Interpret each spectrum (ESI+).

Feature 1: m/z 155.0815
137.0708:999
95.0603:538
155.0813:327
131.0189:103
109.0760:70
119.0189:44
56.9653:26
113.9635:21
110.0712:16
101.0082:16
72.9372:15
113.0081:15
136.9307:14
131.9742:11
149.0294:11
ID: C7H11N2O2+; most likely C7H10N2O2 as [M+H]+. No structure assigned. Observed at 21 s.
Peak formulas, by exact mass: 95.0603 C5H7N2+; 109.0760 C6H9N2+; 137.0708 C7H9N2O+; 155.0813 precursor
Ranked candidates for C7H10N2O2 [M+H]+: 0.10 3-(1-methylimidazol-4-yl)propanoic acid, Cn1cnc(CCC(=O)O)c1; 0.90 not listed

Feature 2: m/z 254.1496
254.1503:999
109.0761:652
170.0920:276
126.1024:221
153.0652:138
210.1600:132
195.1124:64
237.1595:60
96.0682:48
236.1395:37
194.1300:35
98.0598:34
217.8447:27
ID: C12H20N3O3+; most likely C12H19N3O3 as [M+H]+. No structure assigned. Observed at 32 s.
Peak formulas, by exact mass: 98.0598 C5H8NO+; 109.0761 C6H9N2+; 126.1024 C6H12N3+; 153.0652 C7H9N2O2+; 170.0920 C7H12N3O2+; 195.1124 C10H15N2O2+; 210.1600 C11H20N3O+; 236.1395 C12H18N3O2+; 254.1503 precursor
Ranked candidates for C12H19N3O3 [M+H]+: 0.17 CCCCC(=O)NC(Cc1cncn1C)C(=O)O (in silico); 0.07 CC(C)CC(=O)NC(Cc1cncn1C)C(=O)O (in silico); 0.76 not listed

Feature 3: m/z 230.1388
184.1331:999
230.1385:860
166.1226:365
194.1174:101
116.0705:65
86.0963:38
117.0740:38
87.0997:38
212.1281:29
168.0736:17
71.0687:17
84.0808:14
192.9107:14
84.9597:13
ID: C11H20NO4+; most likely C11H19NO4 as [M+H]+. No structure assigned. Class: Carboxylic acids and derivatives. Observed at 37 s.
Peak formulas, by exact mass: 116.0705 C5H10NO2+; 166.1226 C10H16NO+; 184.1331 C10H18NO2+; 194.1174 C11H16NO2+; 230.1385 precursor
Ranked candidates for C11H19NO4 [M+H]+: 0.24 1-(5-carboxypentyl)pyrrolidine-2-carboxylic acid, O=C(O)CCCCCN1CCCC1C(=O)O; 0.13 CC(C)CC(C(=O)O)N1CCCC1C(=O)O; 0.05 O=C(O)CCCC(NC1CCCC1)C(=O)O; 0.03 C=CCCCNC(CCCC(=O)O)C(=O)O (in silico); 0.55 not listed

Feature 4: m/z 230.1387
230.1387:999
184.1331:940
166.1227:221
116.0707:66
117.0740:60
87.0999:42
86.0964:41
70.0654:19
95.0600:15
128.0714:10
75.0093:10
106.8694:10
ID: C11H20NO4+; most likely C11H19NO4 as [M+H]+. No structure assigned. Observed at 59 s.
Peak formulas, by exact mass: 86.0964 C5H12N+; 116.0707 C5H10NO2+; 166.1227 C10H16NO+; 184.1331 C10H18NO2+; 230.1387 precursor

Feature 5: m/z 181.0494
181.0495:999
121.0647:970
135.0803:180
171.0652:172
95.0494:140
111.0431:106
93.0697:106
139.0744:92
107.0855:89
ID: C9H9O4+; most likely C9H8O4 as [M+H]+. No structure assigned. Observed at 60 s.
Peak formulas, by exact mass: 93.0697 C7H9+; 95.0494 C6H7O+; 111.0431 C6H7O2+; 181.0495 precursor
Ranked candidates for C9H8O4 [M+H]+: 0.15 Aspirin, CC(=O)Oc1ccccc1C(=O)O; 0.85 not listed

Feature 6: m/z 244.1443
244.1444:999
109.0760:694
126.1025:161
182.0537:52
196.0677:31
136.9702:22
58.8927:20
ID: C14H18N3O+; most likely C14H17N3O as [M+H]+. No structure assigned. Observed at 63 s.
Peak formulas, by exact mass: 109.0760 C6H9N2+; 126.1025 C6H12N3+; 244.1444 precursor

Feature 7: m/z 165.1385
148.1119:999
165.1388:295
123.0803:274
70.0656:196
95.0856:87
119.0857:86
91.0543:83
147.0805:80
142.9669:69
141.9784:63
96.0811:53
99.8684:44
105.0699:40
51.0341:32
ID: C10H17N2+; most likely C10H16N2 as [M+H]+. No structure assigned. Observed at 69 s.
Peak formulas, by exact mass: 70.0656 C4H8N+; 91.0543 C7H7+; 95.0856 C7H11+; 96.0811 C6H10N+; 105.0699 C8H9+; 119.0857 C9H11+; 148.1119 C10H14N+; 165.1388 precursor

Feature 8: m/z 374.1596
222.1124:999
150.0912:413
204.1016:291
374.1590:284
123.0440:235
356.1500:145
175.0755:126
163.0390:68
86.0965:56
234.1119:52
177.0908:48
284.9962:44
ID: C20H24NO6+; most likely C20H23NO6 as [M+H]+. No structure assigned. Class: Flavonoids. Observed at 152 s.
Peak formulas, by exact mass: 86.0965 C5H12N+; 123.0440 C7H7O2+; 150.0912 C9H12NO+; 163.0390 C9H7O3+; 175.0755 C11H11O2+; 177.0908 C11H13O2+; 204.1016 C12H14NO2+; 222.1124 C12H16NO3+; 234.1119 C13H16NO3+; 356.1500 C20H22NO5+; 374.1590 precursor
Ranked candidates for C20H23NO6 [M+H]+: 0.08 Oc1ccc(C2Oc3cc(O)c(C4CCCCN4)c(O)c3CC2O)cc1O (in silico); 0.04 Oc1ccc(C2Oc3c(c(O)cc(O)c3C3CCCCN3)CC2O)cc1O (in silico); 0.88 not listed

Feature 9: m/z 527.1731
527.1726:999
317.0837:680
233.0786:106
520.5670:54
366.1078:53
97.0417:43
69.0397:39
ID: The ion is C22H32NaO13+. Observed at 162 s.
Peak formulas, by exact mass: 233.0786 C11H14NaO4+; 317.0837 C11H18NaO9+; 527.1726 precursor
Ranked candidates for C22H32O13 [M+Na]+: 0.17 COc1cc(C=CCO)cc(OC)c1OC1OC(CO)C(O)C(O)C1OC1OCC(O)(CO)C1O; 0.07 COc1cc(C=CCO)cc(OC)c1OC1OCC(O)(COC2OC(CO)C(O)C(O)C2O)C1O; 0.06 COc1cc(C=CCO)cc(OC2OC(CO)C(O)C(O)C2OC2OCC(O)(CO)C2O)c1OC; 0.06 COc1cc(C=CCO)cc(OC)c1OC1OC(COC2OCC(O)(CO)C2O)C(O)C(O)C1O; 0.64 not listed

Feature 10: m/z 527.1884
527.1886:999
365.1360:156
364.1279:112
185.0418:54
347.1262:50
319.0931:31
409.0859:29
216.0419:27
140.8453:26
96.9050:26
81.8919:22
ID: C26H32NaO10+; most likely C26H32O10 as [M+Na]+. No structure assigned. Observed at 171 s.
Peak formulas, by exact mass: 185.0418 C6H10NaO5+; 216.0419 C12H8O4+•; 319.0931 C18H16NaO4+; 347.1262 C20H20NaO4+; 364.1279 C20H21NaO5+•; 365.1360 C20H22NaO5+; 527.1886 precursor

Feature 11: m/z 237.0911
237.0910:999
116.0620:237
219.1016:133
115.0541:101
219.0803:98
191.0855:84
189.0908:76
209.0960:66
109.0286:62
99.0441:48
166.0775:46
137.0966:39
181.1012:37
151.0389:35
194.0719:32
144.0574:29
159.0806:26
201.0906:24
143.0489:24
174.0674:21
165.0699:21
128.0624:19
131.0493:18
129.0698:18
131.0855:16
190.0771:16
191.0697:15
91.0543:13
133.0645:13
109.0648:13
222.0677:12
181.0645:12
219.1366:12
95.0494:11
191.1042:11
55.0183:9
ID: The ion is C16H13O2+. Observed at 172 s.
Peak formulas, by exact mass: 91.0543 C7H7+; 95.0494 C6H7O+; 99.0441 C5H7O2+; 109.0286 C6H5O2+; 115.0541 C9H7+; 116.0620 C9H8+•; 129.0698 C10H9+; 131.0493 C9H7O+; 133.0645 C9H9O+; 143.0489 C10H7O+; 144.0574 C10H8O+•; 165.0699 C13H9+; 166.0775 C13H10+•; 181.0645 C13H9O+; 181.1012 C14H13+; 191.0855 C15H11+; 194.0719 C14H10O+•; 209.0960 C15H13O+; 219.0803 C16H11O+; 237.0910 precursor

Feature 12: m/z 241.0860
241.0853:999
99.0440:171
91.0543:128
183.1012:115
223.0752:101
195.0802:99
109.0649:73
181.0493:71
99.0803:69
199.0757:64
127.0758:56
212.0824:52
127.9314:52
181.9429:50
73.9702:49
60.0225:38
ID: The ion is C15H13O3+. Observed at 174 s.
Peak formulas, by exact mass: 91.0543 C7H7+; 99.0440 C5H7O2+; 109.0649 C7H9O+; 195.0802 C14H11O+; 199.0757 C13H11O2+; 212.0824 C14H12O2+•; 223.0752 C15H11O2+; 241.0853 precursor

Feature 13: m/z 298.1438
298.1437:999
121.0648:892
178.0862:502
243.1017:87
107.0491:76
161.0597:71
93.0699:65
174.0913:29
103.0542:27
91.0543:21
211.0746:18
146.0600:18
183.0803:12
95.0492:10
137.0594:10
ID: The ion is C18H20NO3+. Observed at 175 s.
Peak formulas, by exact mass: 93.0699 C7H9+; 107.0491 C7H7O+; 121.0648 C8H9O+; 161.0597 C10H9O2+; 178.0862 C10H12NO2+; 243.1017 C15H15O3+; 298.1437 precursor

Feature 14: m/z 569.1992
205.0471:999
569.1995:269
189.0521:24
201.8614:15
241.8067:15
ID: The ion is C28H34NaO11+. Observed at 177 s.
Peak formulas, by exact mass: 205.0471 C9H10NaO4+; 569.1995 precursor

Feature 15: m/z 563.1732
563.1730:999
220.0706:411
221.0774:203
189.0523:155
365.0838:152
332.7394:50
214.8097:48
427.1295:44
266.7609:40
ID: C25H32NaO13+; most likely C25H32O13 as [M+Na]+. No structure assigned. Observed at 179 s.
Peak formulas, by exact mass: 189.0523 C9H10NaO3+; 220.0706 C10H13NaO4+•; 221.0774 C10H14NaO4+; 365.0838 C15H18NaO9+; 563.1730 precursor

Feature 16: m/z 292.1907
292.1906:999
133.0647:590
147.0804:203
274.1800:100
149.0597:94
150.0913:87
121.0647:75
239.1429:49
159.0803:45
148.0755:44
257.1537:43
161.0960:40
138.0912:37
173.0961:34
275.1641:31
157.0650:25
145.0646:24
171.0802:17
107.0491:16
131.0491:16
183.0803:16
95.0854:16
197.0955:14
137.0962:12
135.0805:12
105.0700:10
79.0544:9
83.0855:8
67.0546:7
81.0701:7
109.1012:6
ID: The ion is C17H26NO3+. Observed at 185 s.
Peak formulas, by exact mass: 121.0647 C8H9O+; 133.0647 C9H9O+; 138.0912 C8H12NO+; 145.0646 C10H9O+; 147.0804 C10H11O+; 148.0755 C9H10NO+; 149.0597 C9H9O2+; 150.0913 C9H12NO+; 157.0650 C11H9O+; 159.0803 C11H11O+; 161.0960 C11H13O+; 173.0961 C12H13O+; 239.1429 C17H19O+; 257.1537 C17H21O2+; 274.1800 C17H24NO2+; 275.1641 C17H23O3+; 292.1906 precursor

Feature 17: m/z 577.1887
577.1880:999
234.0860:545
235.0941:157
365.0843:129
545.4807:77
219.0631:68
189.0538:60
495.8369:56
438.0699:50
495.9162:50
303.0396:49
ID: C26H34NaO13+; most likely C26H34O13 as [M+Na]+. No structure assigned. Observed at 189 s.
Peak formulas, by exact mass: 189.0538 C11H9O3+; 219.0631 C10H12NaO4+; 234.0860 C11H15NaO4+•; 235.0941 C11H16NaO4+; 365.0843 C15H18NaO9+; 577.1880 precursor
Ranked candidates for C26H34O13 [M+Na]+: 0.20 COc1cc(C(=O)OCC2OC(Oc3c(OC)cc(CCCO)cc3OC)C(O)C(O)C2O)cc(OC)c1O (in silico); 0.80 not listed

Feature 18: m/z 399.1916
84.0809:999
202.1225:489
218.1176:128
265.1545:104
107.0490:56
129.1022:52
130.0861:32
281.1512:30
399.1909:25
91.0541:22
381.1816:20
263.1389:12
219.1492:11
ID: C22H27N2O5+; most likely C22H26N2O5 as [M+H]+. No structure assigned. Observed at 212 s.
Peak formulas, by exact mass: 84.0809 C5H10N+; 107.0490 C7H7O+; 129.1022 C6H13N2O+; 202.1225 C13H16NO+; 218.1176 C13H16NO2+; 265.1545 C14H21N2O3+; 399.1909 precursor
Ranked candidates for C22H26N2O5 [M+H]+: 0.18 O=C(Cc1ccccc1)NCCCCC(NC(=O)Cc1ccc(O)cc1)C(=O)O (in silico); 0.82 not listed

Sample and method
Source given for the study: environmental samples
Acquired on: Q Exactive
Method: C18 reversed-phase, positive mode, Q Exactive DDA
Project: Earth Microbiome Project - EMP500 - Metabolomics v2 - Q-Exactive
